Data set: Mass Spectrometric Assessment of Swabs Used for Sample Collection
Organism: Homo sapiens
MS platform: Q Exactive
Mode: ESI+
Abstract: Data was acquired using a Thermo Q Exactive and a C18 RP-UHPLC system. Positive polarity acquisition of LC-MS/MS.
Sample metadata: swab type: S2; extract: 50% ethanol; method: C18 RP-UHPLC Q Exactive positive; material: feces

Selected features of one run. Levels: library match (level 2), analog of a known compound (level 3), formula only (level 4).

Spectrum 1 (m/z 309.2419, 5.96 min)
{"msms": [[55.0548, 0.59, "C4H7+"], [67.0546, 0.49, "C5H7+"], [69.0703, 1.00, "C5H9+"], [81.0701, 0.84, "C6H9+"], [83.0858, 0.91, "C6H11+"], [93.0700, 0.37, "C7H9+"], [95.0856, 0.79, "C7H11+"], [97.1014, 0.52, "C7H13+"], [109.1013, 0.58, "C8H13+"], [291.2318, 0.42, "C19H31O2+ loss of H2O"]]}
ID: The ion is C19H33O3+.

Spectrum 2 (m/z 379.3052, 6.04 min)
{"msms": [[57.0704, 0.39, "C4H9+"], [71.0859, 0.46, "C5H11+"], [83.0858, 0.09, "C6H11+"], [85.1014, 0.48, "C6H13+"], [89.0599, 1.00, "C4H9O2+"], [99.1170, 0.04, "C7H15+"], [107.0704, 0.03], [133.0861, 0.45, "C6H13O3+"], [177.1122, 0.07, "C8H17O4+"], [239.1492, 0.11, "C10H23O6+"]]}
ID: The ion is C20H43O6+. Likely class: Organooxygen compounds.

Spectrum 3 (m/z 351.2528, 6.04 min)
{"msms": [[71.0859, 0.66, "C5H11+"], [81.0702, 0.38, "C6H9+"], [93.0700, 0.43, "C7H9+"], [95.0857, 0.33, "C7H11+"], [99.0807, 0.44, "C6H11O+"], [107.0857, 0.33, "C8H11+"], [121.1014, 0.29, "C9H13+"], [135.1170, 0.40, "C10H15+"], [179.1433, 1.00, "C12H19O+"], [277.2165, 0.29, "C18H29O2+ loss of C3H6O2"]]}
ID: The ion is C21H35O4+.

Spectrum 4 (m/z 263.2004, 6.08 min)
{"msms": [[81.0700, 0.29, "C6H9+"], [93.0700, 0.30, "C7H9+"], [95.0857, 0.40, "C7H11+"], [107.0857, 0.38, "C8H11+"], [109.1013, 0.49, "C8H13+"], [121.1015, 0.39, "C9H13+"], [135.1169, 0.45, "C10H15+"], [147.1169, 0.27, "C11H15+"], [149.1329, 0.28, "C11H17+"], [263.2008, 1.00, "precursor"]]}
ID: The ion is C17H27O2+.

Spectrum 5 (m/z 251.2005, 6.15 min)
{"msms": [[67.0547, 0.62, "C5H7+"], [69.0704, 0.36, "C5H9+"], [81.0702, 0.90, "C6H9+"], [93.0701, 0.50, "C7H9+"], [95.0858, 0.75, "C7H11+"], [107.0858, 0.45, "C8H11+"], [109.1015, 0.65, "C8H13+"], [125.0962, 0.79, "C8H13O+"], [135.1168, 0.38, "C10H15+"], [251.2010, 1.00, "precursor"]]}
ID: The ion is C16H27O2+.

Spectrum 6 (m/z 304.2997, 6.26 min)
{"msms": [[58.0657, 0.20, "C3H8N+"], [91.0544, 0.64, "C7H7+"], [92.0577, 0.02], [95.0857, 0.01], [105.0336, 0.01], [212.2377, 0.28, "C14H30N+ loss of C7H8"], [213.2408, 0.02], [304.3000, 1.00, "precursor"]]}
ID: [M]+ of C21H38N: Benzododecinium, CCCCCCCCCCCC[N+](C)(C)Cc1ccccc1, or an isomer much like it. Likely class: Benzene and substituted derivatives.
Chance of each structure for C21H38N [M]+: 0.97 Benzododecinium, CCCCCCCCCCCC[N+](C)(C)Cc1ccccc1; 0.03 not listed

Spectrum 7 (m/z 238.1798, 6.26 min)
{"msms": [[69.0703, 0.43, "C5H9+"], [81.0701, 0.30, "C6H9+"], [83.0858, 0.38, "C6H11+"], [95.0856, 0.33, "C7H11+"], [97.0650, 0.26, "C6H9O+"], [125.0598, 0.33, "C7H9O2+"], [135.1169, 0.24, "C10H15+"], [192.1750, 0.61, "C13H22N+ loss of CH2O2"], [219.2110, 0.27], [238.1804, 1.00, "precursor"]]}
ID: Ion C14H24NO2+, likely [M+H]+ of C14H23NO2; structure open.

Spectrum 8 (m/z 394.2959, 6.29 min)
{"msms": [[57.0704, 0.05, "C4H9+"], [71.0858, 0.09, "C5H11+"], [81.0702, 0.06, "C6H9+"], [107.0855, 0.07, "C8H11+"], [166.1229, 0.33, "C10H16NO+"], [223.1934, 0.36], [224.2013, 1.00, "C14H26NO+"], [225.2043, 0.07], [376.2862, 0.04, "C23H38NO3+ loss of H2O"], [394.2968, 0.06, "precursor"]]}
ID: Best ion formula, uncertain: C23H40NO4+.

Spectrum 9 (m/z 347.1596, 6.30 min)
{"msms": [[69.0702, 0.03, "C5H9+"], [81.0700, 0.06, "C6H9+"], [95.0855, 0.06, "C7H11+"], [105.0338, 0.03, "C7H5O+"], [155.0679, 0.20, "C6H12NaO3+"], [160.9608, 0.03, "C2H3NaO5P+"], [235.0343, 0.32, "C6H13NaO6P+"], [291.0970, 0.60, "C10H21NaO6P+ loss of C4H8"], [292.0989, 0.03], [347.1597, 1.00, "precursor"]]}
ID: Ion C14H29NaO6P+, likely [M+Na]+ of C14H29O6P; structure open.
Chance of each structure for C14H29O6P [M+Na]+: 0.17 CCCCOC(=O)COP(=O)(OCCCC)OCCCC (in silico); 0.83 not listed

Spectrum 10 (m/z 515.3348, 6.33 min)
{"msms": [[57.0704, 0.21, "C4H9+"], [89.0598, 0.58], [93.0702, 0.17, "C7H9+"], [95.0858, 0.18, "C7H11+"], [105.0334, 0.16, "C7H5O+"], [109.1019, 0.14, "C8H13+"], [121.1012, 0.16, "C9H13+"], [133.0860, 0.16], [497.3251, 1.00, "C29H46NaO5+ loss of H2O"], [498.3235, 0.16]]}
ID: Ion C29H48NaO6+, likely [M+Na]+ of C29H48O6; structure open.

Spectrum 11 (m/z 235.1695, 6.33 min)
{"msms": [[57.0704, 0.18, "C4H9+"], [81.0701, 0.12, "C6H9+"], [95.0856, 0.12, "C7H11+"], [109.1013, 0.08, "C8H13+"], [133.1014, 0.08, "C10H13+"], [147.1167, 0.07, "C11H15+ loss of C4H8O2"], [161.1329, 0.06, "C12H17+ loss of C3H6O2"], [179.1068, 0.26, "C11H15O2+ loss of C4H8"], [217.1955, 0.16], [235.1696, 1.00, "precursor"]]}
ID: Ion C15H23O2+, likely [M+H]+ of C15H22O2; structure open.
Chance of each structure for C15H22O2 [M+H]+: 0.22 3,5-Ditert-butyl-4-hydroxybenzaldehyde, CC(C)(C)c1cc(C=O)cc(C(C)(C)C)c1O; 0.13 3,5-Di-tert-butylsalicylaldehyde, CC(C)(C)c1cc(C=O)c(O)c(C(C)(C)C)c1; 0.04 3,5-Di-tert-butylbenzoic acid, CC(C)(C)c1cc(C(=O)O)cc(C(C)(C)C)c1; 0.61 not listed

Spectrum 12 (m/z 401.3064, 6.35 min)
{"msms": [[81.0702, 0.21, "C6H9+"], [95.0855, 0.14, "C7H11+"], [107.0859, 0.15, "C8H11+"], [109.1012, 0.13, "C8H13+"], [121.1012, 0.12, "C9H13+"], [135.1169, 0.14, "C10H15+"], [147.1172, 0.13, "C11H15+"], [159.1175, 0.14, "C12H15+"], [383.2943, 0.12], [401.3069, 1.00, "precursor"]]}
ID: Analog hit: Obeticholic acid | CCC1C(O)C2C3CCC(C(C)CCC(=O)O)C3(C)CCC2C2(C)CCC(O)CC12 | [M+H-H2O]+ | delta -2.0157 | -H2. That gives C26H41O3+. The scaffold is a hypothesis.

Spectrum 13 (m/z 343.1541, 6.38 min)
{"msms": [[60.0449, 0.21], [67.0547, 0.11, "C5H7+"], [71.0858, 0.09, "C5H11+"], [81.0702, 0.12, "C6H9+"], [95.0857, 0.10, "C7H11+"], [105.0338, 1.00, "C7H5O+"], [109.1014, 0.11, "C8H13+"], [119.0859, 0.09, "C9H11+"], [163.0755, 0.65, "C10H11O2+"], [325.2183, 0.08]]}
ID: The ion is C20H23O5+. Likely class: Benzene and substituted derivatives.

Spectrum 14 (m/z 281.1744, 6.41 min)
{"msms": [[57.0704, 0.11, "C4H9+"], [67.0546, 0.09, "C5H7+"], [71.0859, 0.28, "C5H11+"], [81.0701, 0.17, "C6H9+"], [95.0856, 0.10, "C7H11+"], [99.0806, 0.15, "C6H11O+"], [107.0855, 0.07, "C8H11+"], [109.1013, 0.09, "C8H13+"], [211.0967, 0.09, "C11H15O4+ loss of C5H10"], [281.1748, 1.00, "precursor"]]}
ID: Ion C16H25O4+, likely [M+H]+ of C16H24O4; structure open.

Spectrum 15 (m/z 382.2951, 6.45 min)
{"msms": [[67.0549, 0.23, "C5H7+"], [71.0860, 0.26, "C5H11+"], [83.0860, 0.20, "C6H11+"], [95.0859, 0.37, "C7H11+"], [99.0811, 0.22, "C6H11O+"], [100.1121, 0.46, "C6H14N+"], [109.1018, 0.29, "C8H13+"], [126.1279, 1.00, "C8H16N+"], [266.2128, 0.25, "C16H28NO2+"], [382.2967, 0.95, "precursor"]]}
ID: The ion is C22H40NO4+.

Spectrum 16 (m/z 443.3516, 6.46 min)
{"msms": [[69.0703, 0.13, "C5H9+"], [81.0701, 0.15, "C6H9+"], [95.0855, 0.18, "C7H11+"], [109.1013, 0.16, "C8H13+"], [149.0965, 0.06, "C10H13O+"], [165.0913, 1.00, "C10H13O2+"], [166.0944, 0.08], [203.1066, 0.08, "C13H15O2+"], [205.1225, 0.12, "C13H17O2+"], [443.3524, 0.07, "precursor"]]}
ID: The ion is C29H47O3+. Likely class: Prenol lipids.

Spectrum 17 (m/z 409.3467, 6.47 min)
{"msms": [[89.0598, 0.39], [95.0856, 0.67, "C7H11+"], [107.0858, 0.42, "C8H11+"], [109.1013, 0.39, "C8H13+"], [121.1013, 0.43, "C9H13+"], [149.1327, 0.54, "C11H17+"], [177.1641, 0.57, "C13H21+"], [203.1798, 1.00, "C15H23+"], [205.1591, 0.72, "C14H21O+"], [409.3477, 0.58, "precursor"]]}
ID: The ion is C29H45O+. Likely class: Prenol lipids.
Chance of each structure for C29H44O [M+H]+: 0.17 24-Norursa-3,12-dien-11-one, CC1=CCCC2(C)C1CCC1(C)C2C(=O)C=C2C3C(C)C(C)CCC3(C)CCC21C; 0.03 CC1(C)CCC2=C(C1)C1=CCC3C4(C)CCC(=O)C(C)(C)C4CCC3(C)C1(C)CC2 (in silico); 0.80 not listed

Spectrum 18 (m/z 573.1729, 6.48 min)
{"msms": [[57.0704, 0.06, "C4H9+"], [71.0859, 0.13, "C5H11+"], [73.0288, 0.11, "C3H5O2+"], [87.0443, 0.08, "C4H7O2+"], [89.0599, 0.31, "C4H9O2+"], [102.0677, 0.05], [121.0651, 0.09, "C8H9O+"], [133.0861, 0.12, "C6H13O3+"], [233.0788, 0.13, "C11H14NaO4+"], [573.1741, 1.00, "precursor"]]}
ID: Ion C30H30NaO10+, likely [M+Na]+ of C30H30O10; structure open. Another ion of the same compound would help confirm this.

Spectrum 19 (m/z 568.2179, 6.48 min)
{"msms": [[89.0598, 0.04], [105.0337, 0.15, "C7H5O+"], [149.0600, 1.00, "C9H9O2+"], [150.0633, 0.05], [193.0863, 0.20, "C11H13O3+"]]}
ID: Ion C30H34NO10+, likely [M+NH4]+ of C30H30O10; structure open.
Chance of each structure for C30H30O10 [M+NH4]+: 0.19 O=C(OCCOCCOC(=O)c1ccccc1C(=O)OCCOCCOC(=O)c1ccccc1)c1ccccc1 (in silico); 0.81 not listed

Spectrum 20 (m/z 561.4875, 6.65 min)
{"msms": [[67.0546, 0.60, "C5H7+"], [69.0702, 0.33, "C5H9+"], [71.0859, 0.25, "C5H11+"], [81.0701, 0.87, "C6H9+"], [83.0857, 0.34, "C6H11+"], [89.0598, 0.34], [95.0856, 1.00, "C7H11+"], [97.1013, 0.25, "C7H13+"], [109.1013, 0.51, "C8H13+"], [561.4854, 0.95, "precursor"]]}
ID: The ion is C36H65O4+.

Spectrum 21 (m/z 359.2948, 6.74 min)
{"msms": [[81.0701, 0.68, "C6H9+"], [93.0700, 0.33, "C7H9+"], [95.0856, 0.85, "C7H11+"], [107.0856, 0.49, "C8H11+"], [109.1013, 0.51, "C8H13+"], [121.1013, 0.78, "C9H13+"], [135.1169, 0.99, "C10H15+"], [149.1327, 0.72, "C11H17+"], [163.1483, 0.41, "C12H19+"], [359.2951, 1.00, "precursor"]]}
ID: Lithocholic acid, C24H40O3, [M+H-H2O]+, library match (level 2). SMILES CC(CCC(=O)O)C1CCC2C3CCC4CC(O)CCC4(C)C3CCC12C. Belongs to Steroids and steroid derivatives.

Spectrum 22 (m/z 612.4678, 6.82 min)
{"msms": [[57.0704, 0.14, "C4H9+"], [69.0703, 0.20, "C5H9+"], [71.0860, 0.12, "C5H11+"], [87.0442, 0.12, "C4H7O2+"], [89.0598, 1.00, "C4H9O2+"], [97.1014, 0.20, "C7H13+"], [111.1170, 0.23, "C8H15+"], [125.1327, 0.14, "C9H17+"], [133.0861, 0.60, "C6H13O3+"], [177.1125, 0.17, "C8H17O4+"]]}
ID: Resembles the [M+NH4]+ spectrum of Polidocanol (CCCCCCCCCCCCOCCOCCOCCOCCOCCOCCOCCOCCOCCO, m/z 600.4681); the precursor differs by +C. Likely C31H62O10, observed as [M+NH4]+. Treat the relationship as a lead only.

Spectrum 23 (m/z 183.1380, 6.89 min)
{"msms": [[55.0548, 0.11, "C4H7+"], [57.0704, 0.17, "C4H9+"], [68.9975, 0.11, "C3HO2+"], [71.0131, 0.66, "C3H3O2+"], [81.0701, 0.17, "C6H9+"], [95.0856, 0.13, "C7H11+ loss of C4H8O2"], [99.0441, 0.15, "C5H7O2+ loss of C6H12"], [113.0598, 0.29, "C6H9O2+ loss of C5H10"], [127.0754, 0.12, "C7H11O2+ loss of C4H8"], [183.1381, 1.00, "precursor"]]}
ID: The ion is C11H19O2+.

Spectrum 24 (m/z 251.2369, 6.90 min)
{"msms": [[57.0340, 0.24, "C3H5O+"], [67.0546, 0.31, "C5H7+"], [69.0703, 0.49, "C5H9+"], [81.0701, 0.53, "C6H9+"], [83.0858, 0.32, "C6H11+"], [95.0857, 0.80, "C7H11+"], [109.1013, 0.35, "C8H13+"], [153.1277, 0.40, "C10H17O+ loss of C7H14"], [169.1590, 0.71, "C11H21O+ loss of C6H10"], [251.2372, 1.00, "precursor"]]}
ID: Ion C17H31O+, likely [M+H]+ of C17H30O; structure open. Likely class: Organooxygen compounds.
Chance of each structure for C17H30O [M+H]+: 0.11 CCCCCCCCC(=O)C=CC1CCCCC1 (in silico); 0.89 not listed

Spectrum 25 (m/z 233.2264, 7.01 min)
{"msms": [[67.0547, 0.42, "C5H7+"], [79.0545, 0.21, "C6H7+"], [81.0702, 0.54, "C6H9+"], [93.0700, 0.33, "C7H9+"], [95.0857, 0.52, "C7H11+"], [107.0858, 0.27, "C8H11+"], [121.1013, 1.00, "C9H13+"], [135.1170, 0.91, "C10H15+ loss of C7H14"], [149.1327, 0.28, "C11H17+ loss of C6H12"], [233.2268, 0.81, "precursor"]]}
ID: The ion is C17H29+.

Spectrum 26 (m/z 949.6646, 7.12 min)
{"msms": [[57.0704, 0.33, "C4H9+"], [71.0859, 0.30, "C5H11+"], [73.0652, 0.13, "C4H9O+"], [85.1015, 0.21, "C6H13+"], [87.0442, 0.28, "C4H7O2+"], [89.0599, 1.00, "C4H9O2+"], [117.0912, 0.14, "C6H13O2+"], [133.0862, 0.49, "C6H13O3+"], [177.1128, 0.09, "C8H17O4+"], [447.3486, 0.06, "C28H47O4+"]]}
ID: The ion is C47H97O18+.

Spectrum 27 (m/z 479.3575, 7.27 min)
{"msms": [[57.0704, 0.73, "C4H9+"], [59.0497, 0.31, "C3H7O+"], [71.0859, 0.67, "C5H11+"], [85.1014, 0.46, "C6H13+"], [87.0443, 0.26, "C4H7O2+"], [89.0599, 0.81, "C4H9O2+"], [103.0391, 1.00, "C4H7O3+"], [103.0755, 0.31, "C5H11O2+"], [131.0704, 0.14, "C6H11O3+"], [133.0861, 0.38, "C6H13O3+"]]}
ID: Ion C25H51O8+, likely [M+H]+ of C25H50O8; structure open.
Chance of each structure for C25H50O8 [M+H]+: 0.10 CCCCCCCCCCCCCOCCOCCOCCOCCOCCOCC(=O)O; 0.04 CCCCCCCCCCCCCOC(=O)COCCOCCOCCOCCOCCO (in silico); 0.86 not listed

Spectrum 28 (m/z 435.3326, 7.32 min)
{"msms": [[57.0704, 0.90, "C4H9+"], [59.0497, 0.25, "C3H7O+"], [71.0859, 0.88, "C5H11+"], [85.1014, 0.60, "C6H13+"], [87.0442, 0.23, "C4H7O2+"], [89.0598, 1.00, "C4H9O2+"], [103.0391, 0.82, "C4H7O3+"], [103.0755, 0.44, "C5H11O2+"], [121.0861, 0.16, "C5H13O3+"], [133.0860, 0.54, "C6H13O3+"]]}
ID: Ion C23H47O7+, likely [M+H]+ of C23H46O7; structure open.
Chance of each structure for C23H46O7 [M+H]+: 0.26 CCCCCCCCCCCCCOC(=O)COCCOCCOCCOCCO; 0.07 CCCCCCCCCCCCCOCCOCCOCCOCCOCC(=O)O; 0.67 not listed

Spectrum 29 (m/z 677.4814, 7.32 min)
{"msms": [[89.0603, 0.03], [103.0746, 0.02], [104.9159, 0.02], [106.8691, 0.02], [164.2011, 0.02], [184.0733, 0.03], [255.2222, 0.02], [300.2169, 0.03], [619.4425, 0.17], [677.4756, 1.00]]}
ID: Not annotated.

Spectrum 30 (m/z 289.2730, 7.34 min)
{"msms": [[57.0704, 1.00, "C4H9+"], [69.0701, 0.06, "C5H9+"], [71.0859, 0.97, "C5H11+"], [85.1014, 0.66, "C6H13+"], [89.0599, 0.63], [95.0857, 0.07, "C7H11+"], [107.0704, 0.34, "C4H11O3+"], [149.1327, 0.05, "C11H17+"], [171.0144, 0.32], [176.0970, 0.05]]}
ID: Ion C17H37O3+, likely [M+H]+ of C17H36O3; structure open. Likely class: Organooxygen compounds.
Chance of each structure for C17H36O3 [M+H]+: 0.27 2-(2-tridecoxyethoxy)ethanol, CCCCCCCCCCCCCOCCOCCO; 0.73 not listed

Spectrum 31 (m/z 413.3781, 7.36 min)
{"msms": [[71.0859, 0.31, "C5H11+"], [81.0702, 0.45, "C6H9+"], [95.0856, 0.56, "C7H11+"], [109.1014, 0.36, "C8H13+"], [133.1012, 0.36, "C10H13+"], [159.1170, 0.78, "C12H15+"], [161.1326, 0.31, "C12H17+"], [173.1328, 0.39, "C13H17+"], [395.3688, 1.00, "C29H47+ loss of H2O"], [413.3791, 0.74, "precursor"]]}
ID: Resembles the [M+H-H2O]+ spectrum of 7alpha-Hydroxycholesterol (CC(C)CCCC(C)C1CCC2C3C(O)C=C4CC(O)CCC4(C)C3CCC12C, m/z 385.3465); the precursor differs by +C2H4. That gives C29H49O+.

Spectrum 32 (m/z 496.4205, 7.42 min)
{"msms": [[57.0704, 0.36, "C4H9+"], [71.0859, 0.41, "C5H11+"], [85.1014, 0.31, "C6H13+"], [87.0444, 0.10, "C4H7O2+"], [89.0598, 1.00], [103.0390, 0.29, "C4H7O3+"], [133.0861, 0.63], [177.1125, 0.17], [283.1747, 0.20, "C12H27O7+"], [479.3965, 0.07, "C26H55O7+ loss of NH3"]]}
ID: Ion C26H58NO7+, likely [M+NH4]+ of C26H54O7; structure open. Likely class: Organooxygen compounds.
Chance of each structure for C26H54O7 [M+NH4]+: 0.48 3,6,9,12,15,18-Hexaoxadotriacontan-1-ol, CCCCCCCCCCCCCCOCCOCCOCCOCCOCCOCCO; 0.52 not listed

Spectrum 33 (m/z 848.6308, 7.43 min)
{"msms": [[57.0704, 0.30, "C4H9+"], [71.0860, 0.35, "C5H11+"], [73.0651, 0.09, "C4H9O+"], [85.1014, 0.26, "C6H13+"], [87.0442, 0.18, "C4H7O2+"], [89.0599, 1.00, "C4H9O2+"], [117.0912, 0.14, "C6H13O2+"], [133.0861, 0.50, "C6H13O3+"], [177.1126, 0.14, "C8H17O4+"], [447.3474, 0.05, "C28H47O4+"]]}
ID: Ion C42H90NO15+, likely [M+NH4]+ of C42H86O15; structure open. Likely class: Organooxygen compounds.
Chance of each structure for C42H86O15 [M+NH4]+: 0.30 CCCCCCCCCCCCCCOCCOCCOCCOCCOCCOCCOCCOCCOCCOCCOCCOCCOCCOCCO; 0.70 not listed

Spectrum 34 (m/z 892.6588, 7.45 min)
{"msms": [[57.0704, 0.34, "C4H9+"], [71.0859, 0.33, "C5H11+"], [73.0652, 0.06, "C4H9O+"], [85.1014, 0.22, "C6H13+"], [87.0442, 0.22, "C4H7O2+"], [89.0599, 1.00, "C4H9O2+"], [107.0701, 0.04, "C4H11O3+"], [117.0912, 0.18, "C6H13O2+"], [133.0861, 0.56, "C6H13O3+"], [177.1125, 0.14, "C8H17O4+"]]}
ID: Ion C44H94NO16+, likely [M+NH4]+ of C44H90O16; structure open. Likely class: Organooxygen compounds.
Chance of each structure for C44H90O16 [M+NH4]+: 0.30 CCCCCCCCCCCCCCOCCOCCOCCOCCOCCOCCOCCOCCOCCOCCOCCOCCOCCOCCOCCO; 0.70 not listed

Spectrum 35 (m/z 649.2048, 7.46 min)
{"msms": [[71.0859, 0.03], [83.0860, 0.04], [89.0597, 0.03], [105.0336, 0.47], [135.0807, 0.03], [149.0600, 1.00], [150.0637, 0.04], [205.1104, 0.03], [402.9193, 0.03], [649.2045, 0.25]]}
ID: No confident match or formula.

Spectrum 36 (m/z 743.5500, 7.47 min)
{"msms": [[57.0704, 0.34, "C4H9+"], [71.0859, 0.34, "C5H11+"], [73.0652, 0.08, "C4H9O+"], [83.0859, 0.03], [85.1014, 0.20, "C6H13+"], [87.0444, 0.12, "C4H7O2+"], [89.0599, 1.00, "C4H9O2+"], [117.0912, 0.09, "C6H13O2+"], [133.0862, 0.43, "C6H13O3+"], [177.1126, 0.07, "C8H17O4+"]]}
ID: The ion is C38H79O13+. Likely class: Organooxygen compounds.

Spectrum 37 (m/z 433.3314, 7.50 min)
{"msms": [[71.0859, 1.00, "C5H11+"], [95.0856, 0.67, "C7H11+"], [97.1014, 0.43, "C7H13+"], [99.0806, 0.57, "C6H11O+"], [109.1014, 0.35, "C8H13+"], [119.0856, 0.37, "C9H11+"], [125.0963, 0.35, "C8H13O+"], [161.1326, 0.46, "C12H17+"], [175.1483, 0.38, "C13H19+"], [415.3215, 0.67, "C27H43O3+ loss of H2O"]]}
ID: The ion is C27H45O4+.

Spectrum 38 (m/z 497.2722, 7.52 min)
{"msms": [[57.0704, 0.33, "C4H9+"], [71.0859, 0.40, "C5H11+"], [85.1014, 0.26, "C6H13+"], [89.0599, 1.00, "C4H9O2+"], [103.0391, 0.09, "C4H7O3+"], [133.0861, 0.53, "C6H13O3+"], [177.1124, 0.14, "C8H17O4+"], [283.1754, 0.15, "C12H27O7+"], [441.2099, 0.08, "C20H34NaO9+ loss of C4H8"], [497.2730, 0.99, "precursor"]]}
ID: Ion C24H42NaO9+, likely [M+Na]+ of C24H42O9; structure open.
